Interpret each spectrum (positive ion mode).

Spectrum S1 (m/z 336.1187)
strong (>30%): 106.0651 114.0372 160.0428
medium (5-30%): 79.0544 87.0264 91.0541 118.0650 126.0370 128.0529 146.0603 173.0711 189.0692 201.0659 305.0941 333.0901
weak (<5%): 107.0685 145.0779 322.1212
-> Formula C16H18FN3O2S ([M+H]+), rings plus double bonds: 9. No structure assigned. tR 650 s.
Peak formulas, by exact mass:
201.0659 C11H9N2O2+
160.0428 C6H10NO2S+
145.0779 C6H10FN2O+
128.0529 C6H10NS+
126.0370 C6H8NS+
118.0650 C8H8N+
114.0372 C5H8NS+
106.0651 C7H8N+
91.0541 C7H7+
87.0264 C4H7S+

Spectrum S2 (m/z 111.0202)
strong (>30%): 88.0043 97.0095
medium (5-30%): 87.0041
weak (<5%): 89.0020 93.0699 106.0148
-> No confident match or formula. tR 666 s.

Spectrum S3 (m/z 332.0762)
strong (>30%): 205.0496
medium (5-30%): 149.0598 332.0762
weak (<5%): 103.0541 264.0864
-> Ion formula probably C16H14NO7+. tR 662 s.
Peak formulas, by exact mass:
332.0762 C16H14NO7+ (precursor)
205.0496 C11H9O4+
149.0598 C9H9O2+

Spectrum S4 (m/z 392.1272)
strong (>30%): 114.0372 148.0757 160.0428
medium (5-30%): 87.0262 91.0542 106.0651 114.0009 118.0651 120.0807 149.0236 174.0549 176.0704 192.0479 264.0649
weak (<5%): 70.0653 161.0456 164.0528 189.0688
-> Ion C18H22N3O5S+, likely [M+H]+ of C18H21N3O5S; structure open. tR 651 s.
Candidates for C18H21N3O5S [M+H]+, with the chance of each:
CC(=O)NC(C(=O)NC1C(=O)N2C1SC(C)(C)C2C(=O)O)c1ccccc1, p=18%
CC1(C)SC2C(NC(=O)C(NCC=O)c3ccccc3)C(=O)N2C1C(=O)O (in silico), p=12%
none of these, p=70%
Peak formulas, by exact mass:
192.0479 C10H10NOS+
176.0704 C10H10NO2+
174.0549 C10H8NO2+
164.0528 C9H10NS+
160.0428 C6H10NO2S+
149.0236 C8H5O3+
148.0757 C9H10NO+
120.0807 C8H10N+
118.0651 C8H8N+
114.0372 C5H8NS+
114.0009 C4H4NOS+
106.0651 C7H8N+
91.0542 C7H7+
87.0262 C4H7S+
70.0653 C4H8N+

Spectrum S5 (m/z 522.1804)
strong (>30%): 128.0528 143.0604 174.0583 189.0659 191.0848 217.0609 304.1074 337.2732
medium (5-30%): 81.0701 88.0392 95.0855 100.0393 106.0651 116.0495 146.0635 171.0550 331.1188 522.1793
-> Ion C26H28N5O5S+, likely [M+H]+ of C26H27N5O5S; structure open. tR 657 s.
Peak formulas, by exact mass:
522.1793 C26H28N5O5S+ (precursor)
331.1188 C19H15N4O2+
189.0659 C10H9N2O2+
174.0583 C7H12NO2S+
146.0635 C6H12NOS+
143.0604 C9H7N2+
128.0528 C6H10NS+
116.0495 C8H6N+
106.0651 C7H8N+
100.0393 C4H6NO2+
95.0855 C7H11+
88.0392 C3H6NO2+
81.0701 C6H9+

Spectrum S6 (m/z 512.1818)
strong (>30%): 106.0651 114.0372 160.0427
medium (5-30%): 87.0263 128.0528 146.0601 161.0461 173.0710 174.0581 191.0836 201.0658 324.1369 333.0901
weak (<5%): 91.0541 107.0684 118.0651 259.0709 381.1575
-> No annotation. tR 650 s.

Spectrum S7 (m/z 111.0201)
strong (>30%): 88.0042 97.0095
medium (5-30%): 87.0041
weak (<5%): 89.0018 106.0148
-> Unknown. tR 657 s.

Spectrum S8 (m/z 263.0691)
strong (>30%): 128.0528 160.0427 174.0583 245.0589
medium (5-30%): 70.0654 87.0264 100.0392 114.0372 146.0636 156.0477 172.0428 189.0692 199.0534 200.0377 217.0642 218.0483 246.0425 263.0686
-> Ion C9H15N2O5S+, likely [M+H]+ of C9H14N2O5S; structure open. Class: Carboxylic acids and derivatives. tR 648 s.
Candidates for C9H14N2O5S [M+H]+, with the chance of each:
Penicilloic acid, CC1(C)SC(C(NC=O)C(=O)O)NC1C(=O)O, p=41%
none of these, p=59%
Peak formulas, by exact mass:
263.0686 C9H15N2O5S+ (precursor)
246.0425 C9H12NO5S+
245.0589 C9H13N2O4S+
218.0483 C8H12NO4S+
217.0642 C8H13N2O3S+
200.0377 C8H10NO3S+
199.0534 C8H11N2O2S+
189.0692 C7H13N2O2S+
174.0583 C7H12NO2S+
172.0428 C7H10NO2S+
160.0427 C6H10NO2S+
156.0477 C7H10NOS+
146.0636 C6H12NOS+
128.0528 C6H10NS+
114.0372 C5H8NS+
100.0392 C4H6NO2+
87.0264 C4H7S+
70.0654 C4H8N+

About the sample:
Sample origin: Ampelomyces
Mass spectrometer: Q Exactive
Study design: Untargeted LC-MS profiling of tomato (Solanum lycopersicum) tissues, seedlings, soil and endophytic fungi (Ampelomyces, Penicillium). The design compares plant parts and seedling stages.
Sample metadata: material: fungal Filtrate; extract: methanol-water (1:1); method: Scherzo column, positive ESI, Q Exactive
Data set: Tomato Endophyte Positive Mode
Keywords: Tomato, Endophyte
